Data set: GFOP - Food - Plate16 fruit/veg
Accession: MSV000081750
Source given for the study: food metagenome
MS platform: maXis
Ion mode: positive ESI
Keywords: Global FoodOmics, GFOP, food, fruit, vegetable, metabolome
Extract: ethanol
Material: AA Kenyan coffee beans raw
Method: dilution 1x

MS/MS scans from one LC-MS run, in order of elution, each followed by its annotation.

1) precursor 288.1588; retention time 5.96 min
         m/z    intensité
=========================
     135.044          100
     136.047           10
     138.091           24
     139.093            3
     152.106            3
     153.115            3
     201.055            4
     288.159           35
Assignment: [M+H]+ of Piperanine (C17H21NO3); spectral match. C1CCN(C(=O)C=CCCc2ccc3c(c2)OCO3)CC1 Isomers are not excluded. Class: Organoheterocyclic compounds / Benzodioxoles.
Assigned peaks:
  m/z 288.159 C17H22NO3+ precursor
  m/z 138.091 C8H12NO+ (piece *C=CC(=O)N1CCCCC1)
  m/z 135.044 C8H7O2+ methylenedioxybenzyl or methoxybenzoyl

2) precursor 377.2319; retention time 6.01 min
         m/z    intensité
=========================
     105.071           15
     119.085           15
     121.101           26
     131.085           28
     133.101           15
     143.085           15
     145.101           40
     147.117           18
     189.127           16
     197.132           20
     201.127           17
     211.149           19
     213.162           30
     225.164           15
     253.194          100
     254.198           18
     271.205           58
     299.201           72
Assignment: Likely formula C22H32O5 ([M+H]+, ion C22H33O5+). Likely class: Prenol lipids. Confidence 0.78.
Assigned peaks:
  m/z 299.201 C20H27O2+ (C2H6O3 lost)
  m/z 271.205 C19H27O+
  m/z 253.194 C19H25+
  m/z 225.164 C17H21+
  m/z 211.149 C16H19+
  m/z 201.127 C14H17O+
  m/z 197.132 C15H17+
  m/z 189.127 C13H17O+
  m/z 147.117 C11H15+
  m/z 145.101 C11H13+
  m/z 143.085 C11H11+
  m/z 133.101 C10H13+
  m/z 131.085 C10H11+
  m/z 121.101 C9H13+
  m/z 119.085 C9H11+
  m/z 105.071 C8H9+

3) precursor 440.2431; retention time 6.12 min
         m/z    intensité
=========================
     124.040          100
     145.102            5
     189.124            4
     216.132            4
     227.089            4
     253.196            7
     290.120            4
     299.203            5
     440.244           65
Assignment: Composition C26H34NO5+; not identified further. Likely class: Prenol lipids. Confidence 0.98.
Assigned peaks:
  m/z 440.244 C26H34NO5+ precursor
  m/z 253.196 C19H25+
  m/z 145.102 C11H13+
  m/z 124.040 C6H6NO2+
Ranked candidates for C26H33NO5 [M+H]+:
  Scutebarbatine Z, CC1=CCCC2C(C)(CCC3=CC(=O)OC3)C(C)C(O)C(OC(=O)c3cccnc3)C12C: 17%
  C=C1CCC2C(C=C(C)C(=O)C3(O)CC(C)C(O)C3C1OC(=O)c1cccnc1)C2(C)C: 8%
  not listed: 75%

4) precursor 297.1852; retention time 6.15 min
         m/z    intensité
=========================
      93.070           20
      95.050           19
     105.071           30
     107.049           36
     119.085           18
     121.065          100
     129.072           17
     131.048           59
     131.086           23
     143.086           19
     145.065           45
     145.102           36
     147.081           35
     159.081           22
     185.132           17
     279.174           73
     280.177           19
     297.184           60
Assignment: Composition C20H25O2+; not identified further. Confidence 1.00.
Assigned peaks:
  m/z 297.184 C20H25O2+ precursor
  m/z 279.174 C20H23O+ (H2O lost)
  m/z 159.081 C11H11O+
  m/z 147.081 C10H11O+
  m/z 145.102 C11H13+
  m/z 145.065 C10H9O+
  m/z 143.086 C11H11+
  m/z 131.086 C10H11+
  m/z 121.065 C8H9O+
  m/z 119.085 C9H11+
  m/z 107.049 C7H7O+
  m/z 105.071 C8H9+
  m/z 95.050 C6H7O+
  m/z 93.070 C7H9+

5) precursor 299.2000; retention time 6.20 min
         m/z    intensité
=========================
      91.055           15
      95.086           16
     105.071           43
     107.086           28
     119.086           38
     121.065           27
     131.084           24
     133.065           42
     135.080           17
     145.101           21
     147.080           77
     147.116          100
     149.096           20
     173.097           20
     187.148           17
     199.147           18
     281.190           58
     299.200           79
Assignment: Composition C20H27O2+; not identified further. Confidence 1.00.
Assigned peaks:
  m/z 299.200 C20H27O2+ precursor
  m/z 281.190 C20H25O+ (H2O lost)
  m/z 187.148 C14H19+
  m/z 173.097 C12H13O+
  m/z 149.096 C10H13O+
  m/z 147.116 C11H15+
  m/z 147.080 C10H11O+
  m/z 145.101 C11H13+
  m/z 135.080 C9H11O+
  m/z 133.065 C9H9O+
  m/z 121.065 C8H9O+
  m/z 119.086 C9H11+
  m/z 107.086 C8H11+
  m/z 105.071 C8H9+
  m/z 95.086 C7H11+
  m/z 91.055 C7H7+

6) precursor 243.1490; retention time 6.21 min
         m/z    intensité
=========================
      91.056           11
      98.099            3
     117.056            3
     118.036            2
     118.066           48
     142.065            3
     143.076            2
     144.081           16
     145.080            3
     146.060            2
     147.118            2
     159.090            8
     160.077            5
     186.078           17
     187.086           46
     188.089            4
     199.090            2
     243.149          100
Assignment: Likely formula C15H18N2O ([M+H]+, ion C15H19N2O+). Confidence 0.97.
Assigned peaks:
  m/z 243.149 C15H19N2O+ precursor
  m/z 187.086 C11H11N2O+ (C4H8 lost)
  m/z 186.078 C11H10N2O+•
  m/z 160.077 C10H10NO+ (C5H9N lost)
  m/z 147.118 C11H15+ (C4H4N2O lost)
  m/z 146.060 C9H8NO+ (C6H11N lost)
  m/z 144.081 C10H10N+ (C5H9NO lost)
  m/z 142.065 C10H8N+
  m/z 118.066 C8H8N+
Ranked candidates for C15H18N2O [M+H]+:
  5-benzylidene-3-butyl-2-methylimidazol-4-one, CCCCN1C(=O)C(=Cc2ccccc2)N=C1C: 27%
  not listed: 73%

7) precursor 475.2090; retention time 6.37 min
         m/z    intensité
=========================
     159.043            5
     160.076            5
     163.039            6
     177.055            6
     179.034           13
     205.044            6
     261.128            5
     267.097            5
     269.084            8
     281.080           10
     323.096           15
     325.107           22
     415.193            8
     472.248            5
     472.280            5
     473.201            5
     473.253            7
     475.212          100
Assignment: No confident match or formula.

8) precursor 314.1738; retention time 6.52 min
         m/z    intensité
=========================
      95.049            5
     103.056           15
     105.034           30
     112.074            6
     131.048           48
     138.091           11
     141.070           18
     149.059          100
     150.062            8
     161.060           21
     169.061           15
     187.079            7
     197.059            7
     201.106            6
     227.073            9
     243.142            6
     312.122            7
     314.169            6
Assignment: Composition C19H24NO3+; not identified further. Confidence 0.99.
Assigned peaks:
  m/z 161.060 C10H9O2+
  m/z 149.059 C9H9O2+
  m/z 141.070 C11H9+
  m/z 138.091 C8H12NO+
  m/z 131.048 C9H7O+
  m/z 105.034 C7H5O+
  m/z 95.049 C6H7O+

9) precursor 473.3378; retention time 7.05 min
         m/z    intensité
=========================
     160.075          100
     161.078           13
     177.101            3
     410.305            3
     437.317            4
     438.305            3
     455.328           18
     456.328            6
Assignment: Likely formula C28H44N2O4 ([M+H]+, ion C28H45N2O4+). Likely class: Indoles and derivatives. Confidence 0.99.
Assigned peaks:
  m/z 455.328 C28H43N2O3+ (H2O lost)
  m/z 437.317 C28H41N2O2+ (2 H2O lost)
  m/z 160.075 C10H10NO+
Ranked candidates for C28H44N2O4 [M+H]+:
  O=C(O)CCCCCCCCCCCCCCCCC(=O)NCCc1c[nH]c2ccc(O)cc12 (in silico): 19%
  not listed: 81%

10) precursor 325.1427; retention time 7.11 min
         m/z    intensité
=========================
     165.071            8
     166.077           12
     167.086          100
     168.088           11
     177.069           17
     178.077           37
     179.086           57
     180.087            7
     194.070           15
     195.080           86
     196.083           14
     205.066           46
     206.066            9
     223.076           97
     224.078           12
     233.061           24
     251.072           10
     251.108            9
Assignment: Likely formula C20H20O4 ([M+H]+, ion C20H21O4+). Confidence 0.95.
Assigned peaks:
  m/z 251.108 C17H15O2+ (C3H6O2 lost)
  m/z 223.076 C15H11O2+
  m/z 195.080 C14H11O+
  m/z 179.086 C14H11+
  m/z 178.077 C14H10+•
  m/z 167.086 C13H11+
  m/z 166.077 C13H10+•
Ranked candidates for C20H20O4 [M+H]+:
  diethyl (E)-2,3-diphenylbut-2-enedioate, CCOC(=O)C(=C(C(=O)OCC)c1ccccc1)c1ccccc1: 34%
  not listed: 66%

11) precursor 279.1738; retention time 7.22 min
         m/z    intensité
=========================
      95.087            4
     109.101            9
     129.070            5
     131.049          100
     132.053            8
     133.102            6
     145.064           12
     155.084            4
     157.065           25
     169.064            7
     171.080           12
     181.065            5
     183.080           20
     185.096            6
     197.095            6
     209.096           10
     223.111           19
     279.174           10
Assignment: Composition C20H23O+; not identified further. Confidence 0.91.
Assigned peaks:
  m/z 279.174 C20H23O+ precursor
  m/z 223.111 C16H15O+ (C4H8 lost)
  m/z 209.096 C15H13O+ (C5H10 lost)
  m/z 185.096 C13H13O+ (C7H10 lost)
  m/z 183.080 C13H11O+ (C7H12 lost)
  m/z 181.065 C13H9O+ (C7H14 lost)
  m/z 171.080 C12H11O+
  m/z 169.064 C12H9O+
  m/z 157.065 C11H9O+
  m/z 133.102 C10H13+
  m/z 131.049 C9H7O+
  m/z 129.070 C10H9+
  m/z 109.101 C8H13+

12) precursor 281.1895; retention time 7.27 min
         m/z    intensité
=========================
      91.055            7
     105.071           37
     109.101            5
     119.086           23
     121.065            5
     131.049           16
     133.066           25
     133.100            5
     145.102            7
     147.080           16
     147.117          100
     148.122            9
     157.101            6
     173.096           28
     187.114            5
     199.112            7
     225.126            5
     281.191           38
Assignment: Composition C20H25O+; not identified further. Confidence 0.99.
Assigned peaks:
  m/z 281.191 C20H25O+ precursor
  m/z 199.112 C14H15O+ (C6H10 lost)
  m/z 173.096 C12H13O+
  m/z 157.101 C12H13+
  m/z 147.117 C11H15+
  m/z 145.102 C11H13+
  m/z 131.049 C9H7O+
  m/z 121.065 C8H9O+
  m/z 119.086 C9H11+
  m/z 109.101 C8H13+
  m/z 105.071 C8H9+
Ranked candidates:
  CC12CCc3occc3C1CCC13CC(C=O)C(CCC12)C3 as [M+H-H2O]+: 13%
  Cafestol, CC12CCc3occc3C1CCC13CC(CCC12)C(O)(CO)C3 as [M+H-2H2O]+: 8%
  CC12C=Cc3occc3C1CCC1(C)C3C(CO)C3CCC21 as [M+H-H2O]+: 4%
  not listed: 75%

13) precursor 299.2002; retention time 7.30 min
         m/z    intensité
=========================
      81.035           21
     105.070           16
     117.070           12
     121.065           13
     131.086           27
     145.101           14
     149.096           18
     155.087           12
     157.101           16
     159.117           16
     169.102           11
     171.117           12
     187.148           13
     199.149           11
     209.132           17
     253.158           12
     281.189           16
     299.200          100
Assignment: Cafestol, CC12CCc3occc3C1CCC13CC(CCC12)C(O)(CO)C3; C20H28O3, [M+H-H2O]+. No standard was run. Confidence 0.98.
Assigned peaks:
  m/z 299.200 C20H27O2+ precursor
  m/z 281.189 C20H25O+ (H2O lost)
  m/z 253.158 C18H21O+ (C2H6O lost)
  m/z 209.132 C16H17+ (C4H10O2 lost)
  m/z 199.149 C15H19+
  m/z 187.148 C14H19+
  m/z 171.117 C13H15+
  m/z 169.102 C13H13+
  m/z 159.117 C12H15+
  m/z 157.101 C12H13+
  m/z 155.087 C12H11+
  m/z 149.096 C10H13O+
  m/z 145.101 C11H13+
  m/z 131.086 C10H11+
  m/z 121.065 C8H9O+
  m/z 117.070 C9H9+
  m/z 105.070 C8H9+
Ranked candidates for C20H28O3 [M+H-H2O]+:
  Cafestol, CC12CCc3occc3C1CCC13CC(CCC12)C(O)(CO)C3: 98%
  not listed: 2%

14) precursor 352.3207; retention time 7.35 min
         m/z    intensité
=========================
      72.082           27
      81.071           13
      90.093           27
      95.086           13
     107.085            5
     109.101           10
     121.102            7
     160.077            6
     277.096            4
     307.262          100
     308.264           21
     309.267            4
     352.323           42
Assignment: Composition C22H42NO2+; not identified further. Likely class: Fatty Acyls. Confidence 1.00.
Assigned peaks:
  m/z 352.323 C22H42NO2+ precursor
  m/z 307.262 C20H35O2+ (C2H7N lost)
  m/z 121.102 C9H13+
  m/z 109.101 C8H13+
  m/z 107.085 C8H11+
  m/z 95.086 C7H11+

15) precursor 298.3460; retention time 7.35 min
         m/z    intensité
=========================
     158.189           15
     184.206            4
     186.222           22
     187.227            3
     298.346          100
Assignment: Composition C20H44N+; not identified further. Likely class: Organonitrogen compounds. Confidence 1.00.
Assigned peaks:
  m/z 298.346 C20H44N+ precursor
  m/z 186.222 C12H28N+
  m/z 184.206 C12H26N+

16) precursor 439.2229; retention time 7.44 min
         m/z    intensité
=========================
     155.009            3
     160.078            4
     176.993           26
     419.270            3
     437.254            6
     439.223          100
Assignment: No annotation.

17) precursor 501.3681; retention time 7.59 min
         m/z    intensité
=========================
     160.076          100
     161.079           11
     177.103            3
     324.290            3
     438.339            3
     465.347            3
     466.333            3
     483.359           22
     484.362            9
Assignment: Composition C30H49N2O4+; not identified further. Likely class: Indoles and derivatives. Confidence 1.00.
Assigned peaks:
  m/z 483.359 C30H47N2O3+ (H2O lost)
  m/z 160.076 C10H10NO+

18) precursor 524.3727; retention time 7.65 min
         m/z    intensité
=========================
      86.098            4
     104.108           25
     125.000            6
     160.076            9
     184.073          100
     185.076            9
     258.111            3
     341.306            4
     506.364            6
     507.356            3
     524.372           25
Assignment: Fragments are those of a lysophosphatidylcholine. Mass fits LPC 18:0, C26H54NO7P, as [M+H]+.
Assigned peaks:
  m/z 524.372 C26H55NO7P+ precursor
  m/z 341.306 C21H41O3+
  m/z 184.073 C5H15NO4P+
  m/z 160.076 C10H10NO+
  m/z 125.000 C2H6O4P+
  m/z 104.108 C5H14NO+

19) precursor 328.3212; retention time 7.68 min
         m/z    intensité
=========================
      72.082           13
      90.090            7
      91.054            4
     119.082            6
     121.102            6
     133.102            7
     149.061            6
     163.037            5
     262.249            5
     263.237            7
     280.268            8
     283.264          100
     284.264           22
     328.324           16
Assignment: Composition C20H42NO2+; not identified further. Likely class: Fatty Acyls. Confidence 1.00.
Assigned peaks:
  m/z 328.324 C20H42NO2+ precursor
  m/z 283.264 C18H35O2+ (C2H7N lost)
  m/z 133.102 C10H13+
  m/z 121.102 C9H13+
  m/z 91.054 C7H7+

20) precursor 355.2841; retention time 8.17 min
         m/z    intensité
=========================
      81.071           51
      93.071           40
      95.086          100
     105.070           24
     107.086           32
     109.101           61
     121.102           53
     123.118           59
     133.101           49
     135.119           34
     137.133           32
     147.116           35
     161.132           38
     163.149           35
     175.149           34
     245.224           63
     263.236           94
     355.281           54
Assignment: Lipid MG 18:2 (C21H38O4, [M+H]+), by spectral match. (monoacylglycerol).
Assigned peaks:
  m/z 355.281 C21H39O4+ precursor
  m/z 263.236 C18H31O+ (C3H8O3 lost)
  m/z 175.149 C13H19+
  m/z 163.149 C12H19+
  m/z 137.133 C10H17+
  m/z 133.101 C10H13+
  m/z 123.118 C9H15+
  m/z 121.102 C9H13+
  m/z 109.101 C8H13+
  m/z 107.086 C8H11+
  m/z 105.070 C8H9+
  m/z 95.086 C7H11+

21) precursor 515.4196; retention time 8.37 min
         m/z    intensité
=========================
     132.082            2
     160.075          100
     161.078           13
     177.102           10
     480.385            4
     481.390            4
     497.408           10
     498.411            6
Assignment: Likely formula C32H54N2O3 ([M+H]+, ion C32H55N2O3+). Likely class: Indoles and derivatives. Confidence 0.99.
Assigned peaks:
  m/z 480.385 C32H50NO2+ (H2O + NH3 lost)
  m/z 177.102 C10H13N2O+
  m/z 160.075 C10H10NO+

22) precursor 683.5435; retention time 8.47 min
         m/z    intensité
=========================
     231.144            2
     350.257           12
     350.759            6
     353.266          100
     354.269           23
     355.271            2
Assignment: Composition C38H76NaO8+; not identified further. Confidence 0.99.
Assigned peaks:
  m/z 353.266 C19H38NaO4+

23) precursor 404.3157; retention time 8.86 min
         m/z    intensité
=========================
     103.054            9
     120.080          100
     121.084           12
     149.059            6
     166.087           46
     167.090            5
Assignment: Neutral formula C25H41NO3 ([M+H]+); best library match Phe-C16:0, SMILES CCCCCCCCCCCCCCCC(=O)NC(Cc1ccccc1)C(=O)O. The isomer FA 16:0 amide of phenylalanine fits about as well.
Assigned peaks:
  m/z 166.087 C9H12NO2+
  m/z 120.080 C8H10N+
  m/z 103.054 C8H7+

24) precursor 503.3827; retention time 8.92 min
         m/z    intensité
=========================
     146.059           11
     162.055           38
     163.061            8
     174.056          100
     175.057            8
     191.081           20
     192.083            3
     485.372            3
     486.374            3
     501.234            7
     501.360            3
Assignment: Composition C30H51N2O4+; not identified further. Confidence 0.93.
Assigned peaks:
  m/z 191.081 C10H11N2O2+
  m/z 174.056 C10H8NO2+
  m/z 162.055 C9H8NO2+

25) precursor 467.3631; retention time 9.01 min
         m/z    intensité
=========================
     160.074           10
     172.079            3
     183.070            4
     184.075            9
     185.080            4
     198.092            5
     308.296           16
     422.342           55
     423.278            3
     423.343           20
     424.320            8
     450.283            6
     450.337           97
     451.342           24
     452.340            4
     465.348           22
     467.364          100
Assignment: Composition C30H47N2O2+; not identified further. Confidence 1.00.
Assigned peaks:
  m/z 467.364 C30H47N2O2+ precursor
  m/z 450.337 C30H44NO2+ (NH3 lost)
  m/z 424.320 C28H42NO2+ (C2H5N lost)
  m/z 422.342 C29H44NO+ (CH3NO lost)
  m/z 308.296 C20H38NO+
  m/z 198.092 C13H12NO+
  m/z 184.075 C12H10NO+

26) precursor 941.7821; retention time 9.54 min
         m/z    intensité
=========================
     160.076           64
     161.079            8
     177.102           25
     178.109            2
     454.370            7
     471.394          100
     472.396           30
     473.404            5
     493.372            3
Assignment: No annotation.

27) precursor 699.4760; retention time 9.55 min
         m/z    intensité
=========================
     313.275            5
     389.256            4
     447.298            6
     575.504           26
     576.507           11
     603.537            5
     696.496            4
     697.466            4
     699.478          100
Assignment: Unknown.

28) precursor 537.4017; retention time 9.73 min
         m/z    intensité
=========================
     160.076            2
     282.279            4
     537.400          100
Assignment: Likely formula C32H54N2O3 ([M+Na]+, ion C32H54N2NaO3+). Likely class: Indoles and derivatives. Another ion of the same compound would help confirm this. Confidence 0.92.
Assigned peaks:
  m/z 537.400 C32H54N2NaO3+ precursor
  m/z 282.279 C18H36NO+
  m/z 160.076 C10H10NO+

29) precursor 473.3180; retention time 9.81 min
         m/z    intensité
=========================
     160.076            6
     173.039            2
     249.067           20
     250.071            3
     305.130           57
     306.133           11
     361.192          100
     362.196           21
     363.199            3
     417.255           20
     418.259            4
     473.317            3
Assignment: Likely formula C29H45O3P ([M+H]+, ion C29H46O3P+). Likely class: Benzene and substituted derivatives. Confidence 0.94.
Assigned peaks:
  m/z 473.317 C29H46O3P+ precursor
  m/z 417.255 C25H38O3P+ (C4H8 lost)
  m/z 361.192 C21H30O3P+
  m/z 305.130 C17H22O3P+
  m/z 249.067 C13H14O3P+
Ranked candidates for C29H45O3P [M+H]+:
  CC(C)(C)c1ccc(OP(C)(=O)Oc2ccc(C(C)(C)C)cc2C(C)(C)C)c(C(C)(C)C)c1: 25%
  bis(2,4-ditert-butylphenyl) methyl phosphite, COP(Oc1ccc(C(C)(C)C)cc1C(C)(C)C)Oc1ccc(C(C)(C)C)cc1C(C)(C)C: 14%
  Cc1cc(C(C)(C)C)c(OP(O)Oc2ccc(C(C)(C)C)cc2C(C)(C)C)c(C(C)(C)C)c1: 11%
  not listed: 50%
